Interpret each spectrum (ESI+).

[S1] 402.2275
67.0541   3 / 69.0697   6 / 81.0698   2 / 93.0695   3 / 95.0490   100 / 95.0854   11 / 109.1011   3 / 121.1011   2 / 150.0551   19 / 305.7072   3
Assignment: Best ion formula, uncertain: C23H32NO5+. (p = 0.69). RT 8.0 min.

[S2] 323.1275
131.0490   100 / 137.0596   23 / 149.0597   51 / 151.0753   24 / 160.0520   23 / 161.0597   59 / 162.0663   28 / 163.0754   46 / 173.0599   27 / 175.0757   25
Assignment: Ion formula C20H19O4+; adduct and structure open. (p = 1.00). RT 8.0 min.

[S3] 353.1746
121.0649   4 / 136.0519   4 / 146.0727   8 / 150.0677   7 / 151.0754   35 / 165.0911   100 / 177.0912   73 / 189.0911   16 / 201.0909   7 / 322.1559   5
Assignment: Best ion formula, uncertain: C22H25O4+. (p = 0.82). RT 8.0 min.

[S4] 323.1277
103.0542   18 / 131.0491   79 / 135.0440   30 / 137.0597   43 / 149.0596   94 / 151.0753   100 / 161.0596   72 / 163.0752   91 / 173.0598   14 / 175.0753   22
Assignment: Ion formula C20H19O4+; adduct and structure open. (p = 1.00). RT 8.1 min.

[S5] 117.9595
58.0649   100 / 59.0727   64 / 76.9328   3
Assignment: Unassigned. RT 8.2 min.

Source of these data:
Organism: Piper
Mass spectrometer: Orbitrap ID-X
Preparation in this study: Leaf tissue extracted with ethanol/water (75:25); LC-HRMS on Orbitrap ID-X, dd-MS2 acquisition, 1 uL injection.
Material: leaf
Method: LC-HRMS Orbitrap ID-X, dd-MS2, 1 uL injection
Extract: ethanol/water 75:25
Study: Piper Plants LC-HRMS Screening
